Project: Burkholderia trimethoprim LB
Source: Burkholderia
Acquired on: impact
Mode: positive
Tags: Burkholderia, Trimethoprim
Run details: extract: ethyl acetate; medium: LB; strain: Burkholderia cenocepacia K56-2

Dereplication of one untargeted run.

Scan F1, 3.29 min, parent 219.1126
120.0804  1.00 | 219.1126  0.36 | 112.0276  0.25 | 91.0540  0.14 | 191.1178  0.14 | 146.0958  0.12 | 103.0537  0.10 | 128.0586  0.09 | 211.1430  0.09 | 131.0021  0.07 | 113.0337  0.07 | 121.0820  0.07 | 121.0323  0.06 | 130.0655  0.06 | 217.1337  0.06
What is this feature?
Ion C12H15N2O2+, likely [M+H]+ of C12H14N2O2; structure open. Class: Carboxylic acids and derivatives.
Assigned peaks: 91.0540 = C7H7+; 103.0537 = C8H7+; 112.0276 = C4H4N2O2+•; 120.0804 = C8H10N+; 130.0655 = C9H8N+; 146.0958 = C10H12N+; 191.1178 = C11H15N2O+; 219.1126 = C12H15N2O2+ (precursor)
Candidates for C12H14N2O2 [M+H]+, with the chance of each: 0.45 Cyclo(L-Phe-Ala), CC1NC(=O)C(Cc2ccccc2)NC1=O; 0.55 not listed

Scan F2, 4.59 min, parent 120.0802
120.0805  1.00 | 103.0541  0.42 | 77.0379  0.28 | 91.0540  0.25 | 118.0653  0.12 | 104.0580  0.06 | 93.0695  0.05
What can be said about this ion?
Composition C8H10N+; not identified further. Possibly formed in the source.
Assigned peaks: 77.0379 = C6H5+; 91.0540 = C7H7+; 93.0695 = C7H9+; 103.0541 = C8H7+; 120.0805 = C8H10N+ (precursor)

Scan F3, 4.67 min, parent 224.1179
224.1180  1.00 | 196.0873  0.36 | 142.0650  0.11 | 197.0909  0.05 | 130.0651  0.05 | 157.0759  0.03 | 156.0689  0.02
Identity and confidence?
Composition C14H14N3+; not identified further.
Assigned peaks: 130.0651 = C9H8N+; 142.0650 = C10H8N+; 157.0759 = C10H9N2+; 196.0873 = C12H10N3+; 224.1180 = C14H14N3+ (precursor)

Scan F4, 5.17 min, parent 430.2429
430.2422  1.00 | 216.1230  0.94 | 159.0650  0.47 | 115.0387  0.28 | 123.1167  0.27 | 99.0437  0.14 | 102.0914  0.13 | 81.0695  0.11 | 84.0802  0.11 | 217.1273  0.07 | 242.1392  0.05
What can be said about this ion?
Composition C21H36NO8+; not identified further. Class: Carboxylic acids and derivatives.
Assigned peaks: 81.0695 = C6H9+; 84.0802 = C5H10N+; 99.0437 = C5H7O2+; 102.0914 = C5H12NO+; 115.0387 = C5H7O3+; 123.1167 = C9H15+; 159.0650 = C7H11O4+; 216.1230 = C10H18NO4+; 242.1392 = C12H20NO4+; 430.2422 = C21H36NO8+ (precursor)

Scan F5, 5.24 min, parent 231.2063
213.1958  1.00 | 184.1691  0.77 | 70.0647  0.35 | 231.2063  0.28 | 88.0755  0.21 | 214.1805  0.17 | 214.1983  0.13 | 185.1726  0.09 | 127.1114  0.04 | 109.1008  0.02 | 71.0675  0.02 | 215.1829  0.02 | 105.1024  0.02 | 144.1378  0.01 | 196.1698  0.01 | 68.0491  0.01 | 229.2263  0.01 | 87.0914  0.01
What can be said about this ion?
Ion C12H27N2O2+, likely [M+H]+ of C12H26N2O2; structure open.
Assigned peaks: 70.0647 = C4H8N+; 88.0755 = C4H10NO+; 184.1691 = C11H22NO+; 213.1958 = C12H25N2O+; 214.1805 = C12H24NO2+; 231.2063 = C12H27N2O2+ (precursor)

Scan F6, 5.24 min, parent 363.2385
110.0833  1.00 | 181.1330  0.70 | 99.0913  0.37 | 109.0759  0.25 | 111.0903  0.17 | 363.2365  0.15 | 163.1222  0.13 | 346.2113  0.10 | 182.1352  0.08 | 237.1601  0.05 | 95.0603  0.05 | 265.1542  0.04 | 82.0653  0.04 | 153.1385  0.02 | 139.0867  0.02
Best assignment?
C19H31N4O3+ fits the precursor and fragments; [M+H]+ of C19H30N4O3. Structure not assigned.
Assigned peaks: 95.0603 = C5H7N2+; 99.0913 = C5H11N2+; 109.0759 = C6H9N2+; 163.1222 = C10H15N2+; 181.1330 = C10H17N2O+; 237.1601 = C13H21N2O2+; 265.1542 = C14H21N2O3+; 346.2113 = C19H28N3O3+; 363.2365 = C19H31N4O3+ (precursor)

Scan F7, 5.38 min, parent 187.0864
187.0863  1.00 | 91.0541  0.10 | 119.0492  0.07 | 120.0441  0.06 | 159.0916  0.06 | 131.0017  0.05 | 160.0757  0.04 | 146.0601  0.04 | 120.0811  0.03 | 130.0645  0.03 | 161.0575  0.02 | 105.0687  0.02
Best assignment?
Composition C11H11N2O+; not identified further.
Assigned peaks: 91.0541 = C7H7+; 119.0492 = C8H7O+; 120.0441 = C7H6NO+; 120.0811 = C8H10N+; 130.0645 = C9H8N+; 146.0601 = C9H8NO+; 159.0916 = C10H11N2+; 160.0757 = C10H10NO+; 187.0863 = C11H11N2O+ (precursor)

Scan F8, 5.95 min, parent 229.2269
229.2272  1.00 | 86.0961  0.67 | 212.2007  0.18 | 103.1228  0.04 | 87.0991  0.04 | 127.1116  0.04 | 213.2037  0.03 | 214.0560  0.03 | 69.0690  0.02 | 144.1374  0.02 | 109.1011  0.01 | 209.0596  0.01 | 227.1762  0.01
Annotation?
Ion C13H29N2O+, likely [M+H]+ of C13H28N2O; structure open. Class: Carboximidic acids and derivatives.
Assigned peaks: 86.0961 = C5H12N+; 103.1228 = C5H15N2+; 127.1116 = C8H15O+; 212.2007 = C13H26NO+; 229.2272 = C13H29N2O+ (precursor)
Candidates for C13H28N2O [M+H]+, with the chance of each: 0.18 N-(5-aminopentyl)octanamide, CCCCCCCC(=O)NCCCCCN (in silico); 0.82 not listed
